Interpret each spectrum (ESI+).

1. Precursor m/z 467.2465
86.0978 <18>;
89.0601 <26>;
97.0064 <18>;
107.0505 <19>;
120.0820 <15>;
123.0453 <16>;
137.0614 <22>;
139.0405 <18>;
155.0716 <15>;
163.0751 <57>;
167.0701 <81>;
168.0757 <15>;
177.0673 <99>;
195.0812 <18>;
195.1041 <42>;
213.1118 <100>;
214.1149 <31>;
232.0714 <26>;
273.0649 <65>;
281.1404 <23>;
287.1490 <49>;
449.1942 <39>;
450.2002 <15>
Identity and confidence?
Not annotated. It comes off at 2.1 min.

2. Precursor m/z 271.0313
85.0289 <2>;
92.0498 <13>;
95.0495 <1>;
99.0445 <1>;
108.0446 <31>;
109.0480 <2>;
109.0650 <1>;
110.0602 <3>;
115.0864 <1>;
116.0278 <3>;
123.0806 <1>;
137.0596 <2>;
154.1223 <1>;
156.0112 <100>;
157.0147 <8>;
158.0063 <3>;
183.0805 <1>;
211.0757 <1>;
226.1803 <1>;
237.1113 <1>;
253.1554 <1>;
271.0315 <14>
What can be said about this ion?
Level 2: sulfamethizole | C9H10N4O2S2 | [M+H]+ | c1cc(S(=O)(=O)Nc2nnc(C)s2)ccc1N. Class: Benzenoids > Benzene and substituted derivatives. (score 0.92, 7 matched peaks). It comes off at 2.1 min.
Assigned peaks: 271.0315 C9H11N4O2S2+ (precursor); 156.0112 C6H6NO2S+ (*S(=O)(=O)c1ccc(N)cc1); 116.0278 C3H6N3S+ loss of C6H5NO2S; 108.0446 C6H6NO+ loss of C3H5N3OS2; 92.0498 C6H6N+ (*c1ccc(N)cc1)

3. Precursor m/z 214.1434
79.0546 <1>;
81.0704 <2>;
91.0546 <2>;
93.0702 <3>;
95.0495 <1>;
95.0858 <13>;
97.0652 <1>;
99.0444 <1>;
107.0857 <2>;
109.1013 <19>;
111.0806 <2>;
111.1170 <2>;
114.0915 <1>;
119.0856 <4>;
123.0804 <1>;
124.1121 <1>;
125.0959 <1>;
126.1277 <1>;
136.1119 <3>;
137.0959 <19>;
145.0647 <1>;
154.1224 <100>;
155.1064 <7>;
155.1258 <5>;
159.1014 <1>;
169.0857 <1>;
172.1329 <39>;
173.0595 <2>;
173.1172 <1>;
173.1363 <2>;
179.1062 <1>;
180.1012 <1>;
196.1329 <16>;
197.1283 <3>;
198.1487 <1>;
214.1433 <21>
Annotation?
Composition C11H20NO3+; not identified further. It comes off at 2.2 min.
Assigned peaks: 214.1433 C11H20NO3+ (precursor); 196.1329 C11H18NO2+ loss of H2O; 172.1329 C9H18NO2+ loss of C2H2O; 155.1064 C9H15O2+ loss of C2H5NO; 154.1224 C9H16NO+ loss of C2H4O2; 137.0959 C9H13O+ loss of C2H7NO2; 119.0856 C9H11+ loss of C2H9NO3; 109.1013 C8H13+ loss of C3H7NO3; 95.0858 C7H11+ loss of C4H9NO3

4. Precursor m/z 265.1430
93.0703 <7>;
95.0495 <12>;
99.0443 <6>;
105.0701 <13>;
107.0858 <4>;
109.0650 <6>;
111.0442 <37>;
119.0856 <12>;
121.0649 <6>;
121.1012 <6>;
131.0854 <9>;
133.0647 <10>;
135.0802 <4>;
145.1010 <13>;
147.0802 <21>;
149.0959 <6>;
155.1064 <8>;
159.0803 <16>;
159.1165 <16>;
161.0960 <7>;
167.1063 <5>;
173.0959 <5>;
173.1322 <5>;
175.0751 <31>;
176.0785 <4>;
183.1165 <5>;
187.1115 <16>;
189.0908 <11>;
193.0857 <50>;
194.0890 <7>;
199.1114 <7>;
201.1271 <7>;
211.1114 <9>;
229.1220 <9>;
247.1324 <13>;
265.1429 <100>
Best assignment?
Composition C15H21O4+; not identified further. It comes off at 2.1 min.
Assigned peaks: 265.1429 C15H21O4+ (precursor); 247.1324 C15H19O3+ loss of H2O; 229.1220 C15H17O2+ loss of 2 H2O; 211.1114 C15H15O+ loss of 3 H2O; 201.1271 C14H17O+ loss of CH2O2 + H2O; 199.1114 C14H15O+ loss of CH6O3; 193.0857 C11H13O3+ loss of C4H8O; 189.0908 C12H13O2+ loss of C3H8O2; 187.1115 C13H15O+ loss of C2H6O3; 183.1165 C14H15+ loss of CH6O4; 175.0751 C11H11O2+ loss of C4H10O2; 173.1322 C13H17+ loss of C2H4O4; 173.0959 C12H13O+ loss of C3H8O3; 167.1063 C10H15O2+ loss of C5H6O2; 161.0960 C11H13O+ loss of C4H8O3; 159.1165 C12H15+ loss of C3H6O4; 159.0803 C11H11O+ loss of C4H10O3; 155.1064 C9H15O2+ loss of C6H6O2; 149.0959 C10H13O+ loss of C5H8O3; 147.0802 C10H11O+ loss of C5H10O3; 145.1010 C11H13+ loss of C4H8O4; 135.0802 C9H11O+ loss of C6H10O3; 133.0647 C9H9O+ loss of C6H12O3; 131.0854 C10H11+ loss of C5H10O4; 121.1012 C9H13+ loss of C6H8O4; 121.0649 C8H9O+ loss of C7H12O3; 119.0856 C9H11+ loss of C6H10O4; 111.0442 C6H7O2+ loss of C9H14O2; 109.0650 C7H9O+ loss of C8H12O3; 107.0858 C8H11+ loss of C7H10O4; 105.0701 C8H9+ loss of C7H12O4; 99.0443 C5H7O2+ loss of C10H14O2; 95.0495 C6H7O+ loss of C9H14O3; 93.0703 C7H9+ loss of C8H12O4

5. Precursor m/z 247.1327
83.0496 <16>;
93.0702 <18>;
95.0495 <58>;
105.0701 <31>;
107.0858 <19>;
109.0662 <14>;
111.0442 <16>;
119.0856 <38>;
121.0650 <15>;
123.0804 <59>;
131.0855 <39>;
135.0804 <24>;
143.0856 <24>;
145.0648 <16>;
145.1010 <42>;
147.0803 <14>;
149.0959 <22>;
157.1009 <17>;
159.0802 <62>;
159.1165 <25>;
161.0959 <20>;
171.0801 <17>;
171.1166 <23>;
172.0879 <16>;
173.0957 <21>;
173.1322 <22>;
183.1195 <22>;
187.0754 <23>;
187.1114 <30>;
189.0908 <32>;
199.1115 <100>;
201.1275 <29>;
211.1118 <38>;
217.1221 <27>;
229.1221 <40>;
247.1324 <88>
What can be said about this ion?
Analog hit: Dihydroartemisinin | CC1CCC2C(C)C(O)OC3OC4(C)CCC1C32OO4 | [M+H-2H2O]+ | delta -2.0157 | -H2. (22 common, 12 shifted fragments) That gives C15H19O3+. Treat the relationship as a lead only. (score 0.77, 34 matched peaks). It comes off at 2.1 min.
Assigned peaks: 247.1324 C15H19O3+ (precursor); 229.1221 C15H17O2+ loss of H2O; 211.1118 C15H15O+ loss of 2 H2O; 201.1275 C14H17O+ loss of CH2O2; 189.0908 C12H13O2+ loss of C3H6O; 187.1114 C13H15O+ loss of C2H4O2; 173.1322 C13H17+ loss of C2H2O3; 173.0957 C12H13O+ loss of C3H6O2; 171.1166 C13H15+ loss of C2H4O3; 171.0801 C12H11O+ loss of C3H8O2; 161.0959 C11H13O+ loss of C4H6O2; 159.1165 C12H15+ loss of C3H4O3; 159.0802 C11H11O+ loss of C4H8O2; 157.1009 C12H13+ loss of C3H6O3; 149.0959 C10H13O+ loss of C5H6O2; 147.0803 C10H11O+ loss of C5H8O2; 145.1010 C11H13+ loss of C4H6O3; 145.0648 C10H9O+ loss of C5H10O2; 143.0856 C11H11+ loss of C4H8O3; 135.0804 C9H11O+ loss of C6H8O2; 131.0855 C10H11+ loss of C5H8O3; 123.0804 C8H11O+ loss of C7H8O2; 121.0650 C8H9O+ loss of C7H10O2; 119.0856 C9H11+ loss of C6H8O3; 107.0858 C8H11+ loss of C7H8O3; 105.0701 C8H9+ loss of C7H10O3; 95.0495 C6H7O+ loss of C9H12O2; 93.0702 C7H9+ loss of C8H10O3; 83.0496 C5H7O+ loss of C10H12O2

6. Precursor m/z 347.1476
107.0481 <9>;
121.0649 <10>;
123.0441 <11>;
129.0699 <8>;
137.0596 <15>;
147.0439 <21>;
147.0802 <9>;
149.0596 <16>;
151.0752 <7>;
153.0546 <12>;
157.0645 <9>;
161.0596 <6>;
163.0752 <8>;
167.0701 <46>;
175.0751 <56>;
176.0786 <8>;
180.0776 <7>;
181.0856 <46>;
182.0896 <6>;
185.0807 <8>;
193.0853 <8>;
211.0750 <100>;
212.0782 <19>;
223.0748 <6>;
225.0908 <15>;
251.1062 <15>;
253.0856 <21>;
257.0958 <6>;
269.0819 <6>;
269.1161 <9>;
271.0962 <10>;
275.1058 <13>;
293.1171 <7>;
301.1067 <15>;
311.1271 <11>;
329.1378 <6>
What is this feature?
Composition C19H23O6+; not identified further. It comes off at 2.1 min.
Assigned peaks: 329.1378 C19H21O5+ loss of H2O; 311.1271 C19H19O4+ loss of 2 H2O; 301.1067 C17H17O5+ loss of C2H6O; 293.1171 C19H17O3+ loss of 3 H2O; 275.1058 C19H15O2+ loss of H8O4; 271.0962 C16H15O4+ loss of C3H8O2; 269.1161 C17H17O3+ loss of C2H6O3; 269.0819 C16H13O4+ loss of C3H10O2; 257.0958 C19H13O+ loss of H10O5; 253.0856 C16H13O3+ loss of C3H10O3; 251.1062 C17H15O2+ loss of C2H8O4; 225.0908 C15H13O2+ loss of C4H10O4; 211.0750 C14H11O2+ loss of C5H12O4; 193.0853 C11H13O3+ loss of C8H10O3; 185.0807 C9H13O4+ loss of C10H10O2; 181.0856 C10H13O3+ loss of C9H10O3; 175.0751 C11H11O2+ loss of C8H12O4; 167.0701 C9H11O3+ loss of C10H12O3; 163.0752 C10H11O2+ loss of C9H12O4; 161.0596 C10H9O2+ loss of C9H14O4; 157.0645 C11H9O+ loss of C8H14O5; 153.0546 C8H9O3+ loss of C11H14O3; 151.0752 C9H11O2+ loss of C10H12O4; 149.0596 C9H9O2+ loss of C10H14O4; 147.0802 C10H11O+; 147.0439 C9H7O2+; 137.0596 C8H9O2+; 129.0699 C10H9+; 123.0441 C7H7O2+; 121.0649 C8H9O+

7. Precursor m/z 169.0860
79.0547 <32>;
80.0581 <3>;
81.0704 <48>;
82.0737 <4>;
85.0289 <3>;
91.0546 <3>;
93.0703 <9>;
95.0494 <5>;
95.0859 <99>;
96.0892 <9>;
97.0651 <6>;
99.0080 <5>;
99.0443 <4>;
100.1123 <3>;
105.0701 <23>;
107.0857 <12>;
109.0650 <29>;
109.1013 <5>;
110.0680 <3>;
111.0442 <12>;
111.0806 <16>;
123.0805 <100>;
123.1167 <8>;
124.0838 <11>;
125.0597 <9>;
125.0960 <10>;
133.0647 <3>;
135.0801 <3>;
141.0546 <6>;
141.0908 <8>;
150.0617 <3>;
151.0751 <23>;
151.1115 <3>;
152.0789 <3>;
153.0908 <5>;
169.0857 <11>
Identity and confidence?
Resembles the [M+H]+ spectrum of Terrein (CCCC1CC(=O)C(=O)C1=O, m/z 155.0703); the precursor differs by +CH2. (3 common, 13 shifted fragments) That gives C9H12O3 ([M+H]+). Treat the relationship as a lead only. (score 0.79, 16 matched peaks). It comes off at 2.1 min.
Assigned peaks: 169.0857 C9H13O3+ (precursor); 151.0751 C9H11O2+ loss of H2O; 141.0908 C8H13O2+ loss of CO; 133.0647 C9H9O+ loss of 2 H2O; 125.0597 C7H9O2+ loss of C2H4O; 123.0805 C8H11O+ loss of CH2O2; 111.0806 C7H11O+ loss of C2H2O2; 111.0442 C6H7O2+ loss of C3H6O; 109.0650 C7H9O+ loss of C2H4O2; 107.0857 C8H11+ loss of CH2O3; 105.0701 C8H9+ loss of CH2O2 + H2O; 99.0443 C5H7O2+ loss of C4H6O; 99.0080 C4H3O3+ loss of C5H10; 97.0651 C6H9O+ loss of C3H4O2; 95.0859 C7H11+ loss of C2H2O3; 95.0494 C6H7O+ loss of C3H6O2; 93.0703 C7H9+ loss of C2H4O3; 91.0546 C7H7+ loss of C2H6O3; 85.0289 C4H5O2+ loss of C5H8O; 81.0704 C6H9+ loss of C3H4O3; 79.0547 C6H7+ loss of C3H6O3

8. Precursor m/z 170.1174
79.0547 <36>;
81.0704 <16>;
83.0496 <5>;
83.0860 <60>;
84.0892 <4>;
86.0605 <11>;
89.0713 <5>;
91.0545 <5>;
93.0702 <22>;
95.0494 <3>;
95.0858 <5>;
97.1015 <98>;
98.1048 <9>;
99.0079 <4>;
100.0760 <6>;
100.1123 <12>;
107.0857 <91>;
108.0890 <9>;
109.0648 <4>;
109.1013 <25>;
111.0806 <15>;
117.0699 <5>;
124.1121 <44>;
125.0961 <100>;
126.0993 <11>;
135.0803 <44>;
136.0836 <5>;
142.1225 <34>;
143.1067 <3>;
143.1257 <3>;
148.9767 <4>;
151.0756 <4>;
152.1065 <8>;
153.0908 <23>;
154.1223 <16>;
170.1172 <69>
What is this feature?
Composition C9H16NO2+; not identified further. It comes off at 2.2 min.
Assigned peaks: 170.1172 C9H16NO2+ (precursor); 153.0908 C9H13O2+ loss of NH3; 152.1065 C9H14NO+ loss of H2O; 142.1225 C8H16NO+ loss of CO; 135.0803 C9H11O+ loss of H2O + NH3; 125.0961 C8H13O+ loss of CH3NO; 124.1121 C8H14N+ loss of CH2O2; 117.0699 C9H9+ loss of 2 H2O + NH3; 111.0806 C7H11O+ loss of C2H5NO; 109.1013 C8H13+ loss of CH3NO2; 107.0857 C8H11+ loss of CH5NO2; 100.1123 C6H14N+ loss of C3H2O2; 100.0760 C5H10NO+ loss of C4H6O; 97.1015 C7H13+ loss of C2H3NO2; 95.0858 C7H11+ loss of C2H5NO2; 93.0702 C7H9+ loss of C2H7NO2; 91.0545 C7H7+ loss of C2H9NO2; 86.0605 C4H8NO+ loss of C5H8O; 83.0860 C6H11+ loss of C3H5NO2; 83.0496 C5H7O+ loss of C4H9NO; 81.0704 C6H9+ loss of C3H7NO2; 79.0547 C6H7+ loss of C3H9NO2

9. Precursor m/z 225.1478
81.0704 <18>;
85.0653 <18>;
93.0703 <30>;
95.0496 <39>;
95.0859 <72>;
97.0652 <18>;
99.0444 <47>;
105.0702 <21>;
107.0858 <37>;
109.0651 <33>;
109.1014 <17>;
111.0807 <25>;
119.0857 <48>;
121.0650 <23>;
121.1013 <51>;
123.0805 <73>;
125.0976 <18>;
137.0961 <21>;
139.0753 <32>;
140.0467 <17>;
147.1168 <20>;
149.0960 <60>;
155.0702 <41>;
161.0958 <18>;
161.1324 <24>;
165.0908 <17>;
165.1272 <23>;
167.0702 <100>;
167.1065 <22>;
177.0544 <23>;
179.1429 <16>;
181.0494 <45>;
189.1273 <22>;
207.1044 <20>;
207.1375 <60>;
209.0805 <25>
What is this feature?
Composition C13H21O3+; not identified further. It comes off at 2.1 min.
Assigned peaks: 207.1375 C13H19O2+ loss of H2O; 189.1273 C13H17O+ loss of 2 H2O; 179.1429 C12H19O+ loss of CH2O2; 167.1065 C10H15O2+ loss of C3H6O; 167.0702 C9H11O3+ loss of C4H10; 165.1272 C11H17O+ loss of C2H4O2; 165.0908 C10H13O2+ loss of C3H8O; 161.1324 C12H17+ loss of CH2O2 + H2O; 161.0958 C11H13O+ loss of C2H8O2; 155.0702 C8H11O3+ loss of C5H10; 149.0960 C10H13O+ loss of C3H8O2; 147.1168 C11H15+ loss of C2H6O3; 140.0467 C7H8O3+•; 139.0753 C8H11O2+ loss of C5H10O; 137.0961 C9H13O+ loss of C4H8O2; 123.0805 C8H11O+ loss of C5H10O2; 121.1013 C9H13+ loss of C4H8O3; 121.0650 C8H9O+ loss of C5H12O2; 119.0857 C9H11+ loss of C4H10O3; 111.0807 C7H11O+ loss of C6H10O2; 109.1014 C8H13+ loss of C5H8O3; 109.0651 C7H9O+ loss of C6H12O2; 107.0858 C8H11+ loss of C5H10O3; 105.0702 C8H9+ loss of C5H12O3; 99.0444 C5H7O2+ loss of C8H14O; 97.0652 C6H9O+ loss of C7H12O2; 95.0859 C7H11+ loss of C6H10O3; 95.0496 C6H7O+ loss of C7H14O2; 93.0703 C7H9+ loss of C6H12O3; 85.0653 C5H9O+ loss of C8H12O2; 81.0704 C6H9+ loss of C7H12O3

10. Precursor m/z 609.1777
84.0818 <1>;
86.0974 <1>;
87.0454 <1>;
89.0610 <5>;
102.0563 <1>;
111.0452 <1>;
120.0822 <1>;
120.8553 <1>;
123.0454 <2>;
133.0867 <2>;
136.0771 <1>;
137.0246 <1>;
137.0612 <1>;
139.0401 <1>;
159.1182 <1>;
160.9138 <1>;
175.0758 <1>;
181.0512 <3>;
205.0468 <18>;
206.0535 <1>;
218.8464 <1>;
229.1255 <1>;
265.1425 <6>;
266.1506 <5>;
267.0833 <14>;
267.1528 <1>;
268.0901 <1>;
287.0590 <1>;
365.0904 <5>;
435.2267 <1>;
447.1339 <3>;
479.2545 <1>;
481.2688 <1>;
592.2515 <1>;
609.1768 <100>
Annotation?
C26H34NaO15+; most likely C26H34O15 as [M+Na]+. No structure assigned. Likely class: Tannins. It comes off at 2.1 min.
Chance of each structure for C26H34O15 [M+Na]+: COc1cc(C(=O)OCC2OC(OC(CO)C(O)c3cc(OC)c(O)c(OC)c3)C(O)C(O)C2O)cc(OC)c1O (0.31); COc1cc(C(=O)OCC2OC(Oc3c(OC)cc(C(O)C(O)CO)cc3OC)C(O)C(O)C2O)cc(OC)c1O (in silico) (0.11); none of these (0.58)
Assigned peaks: 609.1768 C26H34NaO15+ (precursor); 267.0833 C11H16NaO6+; 266.1506 C15H22O4+•; 265.1425 C15H21O4+; 205.0468 C9H10NaO4+; 175.0758 C11H11O2+

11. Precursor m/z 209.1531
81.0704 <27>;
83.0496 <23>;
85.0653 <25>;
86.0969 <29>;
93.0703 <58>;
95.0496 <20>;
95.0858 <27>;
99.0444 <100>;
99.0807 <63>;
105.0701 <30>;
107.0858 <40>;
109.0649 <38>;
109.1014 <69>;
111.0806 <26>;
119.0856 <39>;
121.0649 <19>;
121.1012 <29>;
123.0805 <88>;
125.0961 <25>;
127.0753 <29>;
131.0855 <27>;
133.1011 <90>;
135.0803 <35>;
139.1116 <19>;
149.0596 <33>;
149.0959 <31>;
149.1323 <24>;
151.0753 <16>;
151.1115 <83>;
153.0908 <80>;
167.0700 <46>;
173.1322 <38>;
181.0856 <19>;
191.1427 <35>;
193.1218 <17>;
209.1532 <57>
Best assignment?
Precursor ion composition C13H21O2+; no structure assigned. It comes off at 2.2 min.
Assigned peaks: 209.1532 C13H21O2+ (precursor); 193.1218 C12H17O2+ loss of CH4; 191.1427 C13H19O+ loss of H2O; 173.1322 C13H17+ loss of 2 H2O; 153.0908 C9H13O2+ loss of C4H8; 151.1115 C10H15O+ loss of C3H6O; 151.0753 C9H11O2+ loss of C4H10; 149.1323 C11H17+ loss of C2H4O2; 149.0959 C10H13O+ loss of C3H8O; 139.1116 C9H15O+ loss of C4H6O; 135.0803 C9H11O+ loss of C4H10O; 131.0855 C10H11+ loss of C3H10O2; 127.0753 C7H11O2+ loss of C6H10; 125.0961 C8H13O+ loss of C5H8O; 123.0805 C8H11O+ loss of C5H10O; 121.1012 C9H13+ loss of C4H8O2; 121.0649 C8H9O+ loss of C5H12O; 119.0856 C9H11+ loss of C4H10O2; 111.0806 C7H11O+ loss of C6H10O; 109.1014 C8H13+ loss of C5H8O2; 109.0649 C7H9O+ loss of C6H12O; 107.0858 C8H11+ loss of C5H10O2; 105.0701 C8H9+ loss of C5H12O2; 99.0807 C6H11O+ loss of C7H10O; 99.0444 C5H7O2+ loss of C8H14; 95.0858 C7H11+ loss of C6H10O2; 95.0496 C6H7O+ loss of C7H14O; 93.0703 C7H9+ loss of C6H12O2; 85.0653 C5H9O+ loss of C8H12O; 83.0496 C5H7O+ loss of C8H14O; 81.0704 C6H9+ loss of C7H12O2

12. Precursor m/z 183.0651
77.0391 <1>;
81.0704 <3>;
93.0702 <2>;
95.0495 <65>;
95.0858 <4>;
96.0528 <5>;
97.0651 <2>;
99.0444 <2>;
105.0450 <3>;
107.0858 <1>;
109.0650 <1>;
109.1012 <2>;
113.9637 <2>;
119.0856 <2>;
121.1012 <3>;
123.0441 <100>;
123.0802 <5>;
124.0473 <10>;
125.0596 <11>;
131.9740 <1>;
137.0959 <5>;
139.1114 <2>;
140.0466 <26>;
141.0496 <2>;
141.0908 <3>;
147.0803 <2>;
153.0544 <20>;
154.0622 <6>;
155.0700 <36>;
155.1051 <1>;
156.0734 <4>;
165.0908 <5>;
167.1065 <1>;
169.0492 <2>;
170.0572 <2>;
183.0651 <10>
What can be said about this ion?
C9H11O4+; most likely C9H10O4 as [M+H]+. No structure assigned. It comes off at 2.3 min.
Chance of each structure for C9H10O4 [M+H]+: Syringaldehyde, COc1cc(C=O)cc(OC)c1O (0.29); 5-hydroxy-2,4-dimethoxybenzaldehyde, COc1cc(OC)c(C=O)cc1O (0.03); 4-hydroxy-2,5-dimethoxybenzaldehyde, COc1cc(C=O)c(OC)cc1O (0.03); none of these (0.65)
Assigned peaks: 183.0651 C9H11O4+ (precursor); 155.0700 C8H11O3+ loss of CO; 153.0544 C8H9O3+ loss of CH2O; 140.0466 C7H8O3+•; 125.0596 C7H9O2+ loss of C2H2O2; 123.0441 C7H7O2+ loss of C2H4O2; 95.0495 C6H7O+ loss of C3H4O3

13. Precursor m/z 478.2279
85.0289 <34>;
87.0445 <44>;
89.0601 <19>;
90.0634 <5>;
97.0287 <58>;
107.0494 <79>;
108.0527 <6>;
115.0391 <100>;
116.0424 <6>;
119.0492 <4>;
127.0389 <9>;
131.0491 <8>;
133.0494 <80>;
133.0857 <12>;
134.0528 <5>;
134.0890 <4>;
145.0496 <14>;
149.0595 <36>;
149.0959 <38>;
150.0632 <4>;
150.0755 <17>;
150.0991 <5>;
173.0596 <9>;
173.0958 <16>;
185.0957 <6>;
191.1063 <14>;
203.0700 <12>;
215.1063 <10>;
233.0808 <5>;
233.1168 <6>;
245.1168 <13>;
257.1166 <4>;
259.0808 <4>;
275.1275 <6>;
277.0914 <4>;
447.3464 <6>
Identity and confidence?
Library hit: CC(CCc1ccc(O)cc1)OC1OC(COC2OCC(O)(CO)C2O)C(O)C(O)C1O; C21H32O11; [M+NH4]+. Isomers are not excluded. Belongs to Lipids and lipid-like molecules / Fatty Acyls. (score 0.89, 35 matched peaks). It comes off at 2.2 min.
Assigned peaks: 277.0914 C11H17O8+; 259.0808 C11H15O7+; 257.1166 C16H17O3+; 245.1168 C15H17O3+; 233.1168 C14H17O3+; 233.0808 C13H13O4+; 215.1063 C14H15O2+; 203.0700 C12H11O3+; 191.1063 C12H15O2+; 185.0957 C13H13O+; 173.0958 C12H13O+; 173.0596 C11H9O2+; 150.0755 C5H12NO4+; 149.0959 C10H13O+; 149.0595 C9H9O2+; 145.0496 C6H9O4+; 133.0494 C5H9O4+; 131.0491 C9H7O+; 127.0389 C6H7O3+; 115.0391 C5H7O3+; 107.0494 C7H7O+; 97.0287 C5H5O2+; 87.0445 C4H7O2+; 85.0289 C4H5O2+

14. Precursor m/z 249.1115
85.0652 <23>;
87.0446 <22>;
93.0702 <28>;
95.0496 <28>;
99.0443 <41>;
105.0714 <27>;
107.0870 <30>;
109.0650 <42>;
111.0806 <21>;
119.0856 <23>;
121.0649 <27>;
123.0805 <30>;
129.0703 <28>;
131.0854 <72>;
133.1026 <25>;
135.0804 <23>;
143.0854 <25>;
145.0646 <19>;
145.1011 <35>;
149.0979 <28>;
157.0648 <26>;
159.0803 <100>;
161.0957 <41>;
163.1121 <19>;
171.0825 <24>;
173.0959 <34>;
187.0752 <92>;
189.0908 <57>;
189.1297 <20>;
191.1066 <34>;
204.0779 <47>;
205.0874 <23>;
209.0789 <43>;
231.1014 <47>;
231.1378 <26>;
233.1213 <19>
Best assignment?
No annotation. It comes off at 2.1 min.

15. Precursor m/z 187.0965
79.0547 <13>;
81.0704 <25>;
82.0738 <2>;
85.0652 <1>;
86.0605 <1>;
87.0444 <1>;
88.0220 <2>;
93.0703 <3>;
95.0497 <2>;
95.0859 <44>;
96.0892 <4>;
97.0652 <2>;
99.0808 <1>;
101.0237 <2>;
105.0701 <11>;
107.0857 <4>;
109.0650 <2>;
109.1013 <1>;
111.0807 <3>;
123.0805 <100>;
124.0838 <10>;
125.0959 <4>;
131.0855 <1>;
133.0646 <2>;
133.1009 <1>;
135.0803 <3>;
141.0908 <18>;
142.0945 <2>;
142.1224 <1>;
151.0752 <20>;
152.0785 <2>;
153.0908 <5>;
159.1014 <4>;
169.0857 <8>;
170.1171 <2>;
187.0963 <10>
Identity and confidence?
C9H15O4+; most likely C9H14O4 as [M+H]+. No structure assigned. It comes off at 2.1 min.
Assigned peaks: 187.0963 C9H15O4+ (precursor); 169.0857 C9H13O3+ loss of H2O; 151.0752 C9H11O2+ loss of 2 H2O; 141.0908 C8H13O2+ loss of CH2O2; 123.0805 C8H11O+ loss of CH2O2 + H2O; 107.0857 C8H11+ loss of CH4O4; 105.0701 C8H9+ loss of CH6O4; 95.0859 C7H11+ loss of C2H4O4; 81.0704 C6H9+ loss of C3H6O4; 79.0547 C6H7+ loss of C3H8O4

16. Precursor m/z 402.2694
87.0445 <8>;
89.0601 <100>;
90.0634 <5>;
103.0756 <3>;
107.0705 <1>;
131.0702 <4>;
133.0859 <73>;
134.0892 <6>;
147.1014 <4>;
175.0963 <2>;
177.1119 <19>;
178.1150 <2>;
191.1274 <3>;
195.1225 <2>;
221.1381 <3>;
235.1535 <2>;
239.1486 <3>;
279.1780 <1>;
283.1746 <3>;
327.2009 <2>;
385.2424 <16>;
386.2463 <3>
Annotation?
C17H40NO9+; most likely C17H36O9 as [M+NH4]+. No structure assigned. Likely class: Organooxygen compounds. It comes off at 2.2 min.
Chance of each structure for C17H36O9 [M+NH4]+: COCCOCCOCCOCCOCCOCCOCCOCCO (0.23); OCCOCCOCCOCCCOCCOCCOCCOCCO (in silico) (0.06); OCCOCCOCCCOCCOCCOCCOCCOCCO (in silico) (0.03); none of these (0.68)
Assigned peaks: 385.2424 C17H37O9+ loss of NH3; 177.1119 C8H17O4+; 147.1014 C7H15O3+; 131.0702 C6H11O3+; 89.0601 C4H9O2+; 87.0445 C4H7O2+

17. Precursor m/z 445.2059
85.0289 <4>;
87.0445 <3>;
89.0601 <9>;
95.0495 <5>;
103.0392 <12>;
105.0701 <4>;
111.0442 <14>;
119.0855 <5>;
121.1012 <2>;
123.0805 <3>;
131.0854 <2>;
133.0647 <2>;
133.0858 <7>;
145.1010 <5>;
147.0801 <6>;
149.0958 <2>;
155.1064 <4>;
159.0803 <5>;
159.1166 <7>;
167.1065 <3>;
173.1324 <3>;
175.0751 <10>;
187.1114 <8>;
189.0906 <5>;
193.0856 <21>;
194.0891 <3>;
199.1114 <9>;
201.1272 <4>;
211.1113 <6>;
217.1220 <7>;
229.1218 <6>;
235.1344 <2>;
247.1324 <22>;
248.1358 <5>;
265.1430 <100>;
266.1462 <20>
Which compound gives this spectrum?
Level 2: C21H32O10 | [M+H]+ | CC(C=CC1(O)C2(C)COC1(C)CC(OC1OC(CO)C(O)C(O)C1O)C2)=CC(=O)O Regioisomers cannot be ruled out by MS2. Compound class: Prenol lipids. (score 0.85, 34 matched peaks). It comes off at 2.1 min.
Assigned peaks: 265.1430 C15H21O4+ loss of C6H12O6; 247.1324 C15H19O3+ loss of C6H14O7; 229.1218 C15H17O2+; 217.1220 C14H17O2+; 211.1113 C15H15O+; 201.1272 C14H17O+; 199.1114 C14H15O+; 193.0856 C11H13O3+; 189.0906 C12H13O2+; 187.1114 C13H15O+; 175.0751 C11H11O2+; 173.1324 C13H17+; 159.1166 C12H15+; 159.0803 C11H11O+; 147.0801 C10H11O+; 145.1010 C11H13+; 133.0647 C9H9O+; 131.0854 C10H11+; 123.0805 C8H11O+; 121.1012 C9H13+; 119.0855 C9H11+; 111.0442 C6H7O2+; 105.0701 C8H9+; 95.0495 C6H7O+; 85.0289 C4H5O2+

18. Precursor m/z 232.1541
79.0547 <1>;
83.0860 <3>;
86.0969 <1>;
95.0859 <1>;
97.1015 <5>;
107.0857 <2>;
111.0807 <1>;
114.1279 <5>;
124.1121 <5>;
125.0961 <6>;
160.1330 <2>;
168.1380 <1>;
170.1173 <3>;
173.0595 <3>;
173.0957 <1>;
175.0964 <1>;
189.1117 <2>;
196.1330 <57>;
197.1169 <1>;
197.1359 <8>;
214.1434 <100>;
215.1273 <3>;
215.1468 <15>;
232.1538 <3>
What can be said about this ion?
Composition C11H22NO4+; not identified further. It comes off at 2.2 min.
Assigned peaks: 232.1538 C11H22NO4+ (precursor); 214.1434 C11H20NO3+ loss of H2O; 196.1330 C11H18NO2+ loss of 2 H2O; 125.0961 C8H13O+ loss of C3H9NO3; 124.1121 C8H14N+ loss of C3H8O4; 114.1279 C7H16N+ loss of C4H6O4; 97.1015 C7H13+ loss of C4H9NO4

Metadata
Source given for the study: environmental samples
Mass spectrometer: Q Exactive
Setting: roommates apartment
Material: surface swab
Extract: 50% ethanol swab
Dataset: MS Human Habitat Group 4
MassIVE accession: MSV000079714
